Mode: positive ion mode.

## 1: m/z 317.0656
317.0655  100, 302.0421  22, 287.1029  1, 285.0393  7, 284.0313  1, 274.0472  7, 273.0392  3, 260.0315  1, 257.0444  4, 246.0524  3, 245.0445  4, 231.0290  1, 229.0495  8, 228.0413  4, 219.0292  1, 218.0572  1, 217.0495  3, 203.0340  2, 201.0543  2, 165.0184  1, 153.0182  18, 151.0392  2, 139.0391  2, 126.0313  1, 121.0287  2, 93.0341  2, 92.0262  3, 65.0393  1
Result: Composition C16H13O7+; not identified further. Likely class: Flavonoids. Collision energy 27.5.

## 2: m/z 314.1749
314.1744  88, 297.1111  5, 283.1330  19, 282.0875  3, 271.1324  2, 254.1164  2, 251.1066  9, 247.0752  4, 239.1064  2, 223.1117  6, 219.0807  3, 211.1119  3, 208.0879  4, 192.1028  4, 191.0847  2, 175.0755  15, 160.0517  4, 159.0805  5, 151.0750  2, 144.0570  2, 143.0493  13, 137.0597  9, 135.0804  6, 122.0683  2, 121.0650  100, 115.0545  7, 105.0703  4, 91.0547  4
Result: C19H23NO3, [M+H]+: N,O-dimethylcoclaurine or an isomer (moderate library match). C1Cc2cc(OC)c(O)cc2C(Cc2ccc(OC)cc2)N1C. Class: Organoheterocyclic compounds > Isoquinolines and derivatives. Collision energy 27.5.

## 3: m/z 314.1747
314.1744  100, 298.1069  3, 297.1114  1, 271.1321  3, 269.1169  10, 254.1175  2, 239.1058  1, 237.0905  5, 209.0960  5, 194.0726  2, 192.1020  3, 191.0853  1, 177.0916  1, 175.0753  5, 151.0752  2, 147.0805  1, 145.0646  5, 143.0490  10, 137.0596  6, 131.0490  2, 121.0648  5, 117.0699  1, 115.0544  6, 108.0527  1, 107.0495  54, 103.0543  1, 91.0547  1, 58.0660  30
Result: Lotusine, COc1cc2c(cc1O)CC[N+](C)(C)C2Cc1ccc(O)cc1 or a close isomer (C19H24NO3, [M]+). Likely class: Isoquinolines and derivatives. Collision energy 27.5.
Structure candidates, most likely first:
- Lotusine, COc1cc2c(cc1O)CC[N+](C)(C)C2Cc1ccc(O)cc1 as [M]+: 0.27
- Magnocurarine, COc1cc2c(cc1O)C(Cc1ccc([O-])cc1)[N+](C)(C)CC2 as [M]+: 0.12
- Oblongine, COc1ccc2c(c1O)C(Cc1ccc(O)cc1)[N+](C)(C)CC2 as [M]+: 0.08
- other: 0.53

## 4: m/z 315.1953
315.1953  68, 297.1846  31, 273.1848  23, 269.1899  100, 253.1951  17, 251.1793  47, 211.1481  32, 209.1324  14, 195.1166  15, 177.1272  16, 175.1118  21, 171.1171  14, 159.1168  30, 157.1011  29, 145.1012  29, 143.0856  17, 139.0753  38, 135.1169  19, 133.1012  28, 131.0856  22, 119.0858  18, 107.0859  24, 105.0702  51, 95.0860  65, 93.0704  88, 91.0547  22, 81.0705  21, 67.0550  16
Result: Level 3: related to the [M+H-H2O]+ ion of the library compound, CC1(C(=O)O)CCCC2(C)C1CCC13CC(CCC21)C1(CO)OC31, with -H2 (-2.0157 Da). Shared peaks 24, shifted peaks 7. Ion formula C20H27O3+. The scaffold is a hypothesis. Collision energy 27.5.

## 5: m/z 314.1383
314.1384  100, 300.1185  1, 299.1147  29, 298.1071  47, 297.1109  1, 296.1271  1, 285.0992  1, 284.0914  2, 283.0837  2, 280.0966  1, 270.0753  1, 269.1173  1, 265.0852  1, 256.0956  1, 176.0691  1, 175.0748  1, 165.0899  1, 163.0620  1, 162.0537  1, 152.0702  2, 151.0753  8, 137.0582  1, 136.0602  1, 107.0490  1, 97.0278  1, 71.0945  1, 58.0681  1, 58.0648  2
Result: Likely formula C18H19NO4 ([M+H]+, ion C18H20NO4+). Collision energy 27.5.

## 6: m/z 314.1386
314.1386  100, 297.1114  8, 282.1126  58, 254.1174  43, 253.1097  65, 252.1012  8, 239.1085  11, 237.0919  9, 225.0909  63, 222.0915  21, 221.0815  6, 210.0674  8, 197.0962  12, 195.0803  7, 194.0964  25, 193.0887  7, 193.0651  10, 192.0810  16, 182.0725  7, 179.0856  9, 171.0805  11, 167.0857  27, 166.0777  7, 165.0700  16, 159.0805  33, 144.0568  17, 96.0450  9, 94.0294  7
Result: Composition C18H20NO4+; not identified further. Collision energy 27.5.

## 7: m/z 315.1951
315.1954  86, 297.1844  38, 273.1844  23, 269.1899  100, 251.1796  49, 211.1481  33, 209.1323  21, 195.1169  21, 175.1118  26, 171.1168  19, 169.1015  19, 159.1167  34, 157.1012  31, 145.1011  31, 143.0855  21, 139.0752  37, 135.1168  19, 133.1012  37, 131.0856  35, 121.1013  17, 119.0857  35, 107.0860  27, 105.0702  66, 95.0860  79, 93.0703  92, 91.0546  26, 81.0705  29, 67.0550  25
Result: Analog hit: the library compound | CC1(C(=O)O)CCCC2(C)C1CCC13CC(CCC21)C1(CO)OC31 | [M+H-H2O]+ | delta -2.0157 | -H2. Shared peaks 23, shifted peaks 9. That gives C20H27O3+. The formula is firmer than the structure. Collision energy 27.5.

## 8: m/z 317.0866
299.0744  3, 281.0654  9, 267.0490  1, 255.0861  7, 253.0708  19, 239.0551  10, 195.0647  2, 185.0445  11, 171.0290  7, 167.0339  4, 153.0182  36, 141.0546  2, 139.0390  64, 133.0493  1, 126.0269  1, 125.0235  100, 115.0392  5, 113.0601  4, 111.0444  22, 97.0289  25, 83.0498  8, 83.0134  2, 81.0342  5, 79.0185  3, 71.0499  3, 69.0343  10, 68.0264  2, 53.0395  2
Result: Likely formula C13H16O9 ([M+H]+, ion C13H17O9+). Collision energy 27.5.

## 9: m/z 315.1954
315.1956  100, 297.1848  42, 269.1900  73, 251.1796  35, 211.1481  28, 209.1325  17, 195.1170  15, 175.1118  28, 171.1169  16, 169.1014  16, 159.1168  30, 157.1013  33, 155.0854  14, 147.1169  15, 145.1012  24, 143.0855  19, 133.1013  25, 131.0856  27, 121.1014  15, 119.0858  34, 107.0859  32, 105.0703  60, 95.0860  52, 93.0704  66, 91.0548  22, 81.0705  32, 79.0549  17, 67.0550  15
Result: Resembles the [M+H-H2O]+ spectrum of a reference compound (C=C1CCC2C(C)(C(=O)O)CCCC2(C)C1CCC(=CCO)CO, m/z 319.2268); the precursor differs by -H4. (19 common, 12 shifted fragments) That gives C20H27O3+. The link is tentative. Collision energy 27.5.

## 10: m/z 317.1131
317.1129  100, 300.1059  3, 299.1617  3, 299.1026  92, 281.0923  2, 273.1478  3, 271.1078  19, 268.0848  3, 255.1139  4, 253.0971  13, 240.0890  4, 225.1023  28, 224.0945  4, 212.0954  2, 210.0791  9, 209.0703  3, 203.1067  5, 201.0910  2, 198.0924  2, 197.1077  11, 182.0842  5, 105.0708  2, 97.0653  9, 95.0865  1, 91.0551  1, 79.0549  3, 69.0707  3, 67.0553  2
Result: Ion C16H17N2O5+; neutral C16H16N2O5, RDBE 10; structure open. Collision energy 27.5.

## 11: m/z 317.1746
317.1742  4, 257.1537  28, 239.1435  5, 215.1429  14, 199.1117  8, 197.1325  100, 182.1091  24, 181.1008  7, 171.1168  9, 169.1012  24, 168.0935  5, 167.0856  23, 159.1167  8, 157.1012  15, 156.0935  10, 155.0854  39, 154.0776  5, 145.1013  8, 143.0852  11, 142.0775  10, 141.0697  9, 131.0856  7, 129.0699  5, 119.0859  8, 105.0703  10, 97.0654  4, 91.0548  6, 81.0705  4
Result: Composition C19H25O4+; not identified further. Collision energy 27.5.

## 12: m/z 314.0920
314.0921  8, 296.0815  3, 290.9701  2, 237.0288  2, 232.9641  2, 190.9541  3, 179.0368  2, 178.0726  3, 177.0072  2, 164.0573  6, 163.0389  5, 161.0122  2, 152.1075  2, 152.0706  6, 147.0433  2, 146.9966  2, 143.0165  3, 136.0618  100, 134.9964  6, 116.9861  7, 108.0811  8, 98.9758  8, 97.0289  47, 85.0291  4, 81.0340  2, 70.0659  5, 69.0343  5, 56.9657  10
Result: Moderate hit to 5'-Deoxy-5'-(methylsulfinyl)adenosine, CS(=O)CC1OC(n2cnc3c(N)ncnc32)C(O)C1O; C11H15N5O4S as [M+H]+. The formula is firmer than the structure. Belongs to 5'-deoxyribonucleosides. Collision energy 27.5.

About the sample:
Source given for the study: Liriodendron chinense
Instrument: Q Exactive
Study: Reference metabolome of Liriodendron chinense, several tissues, redundant spectra removed
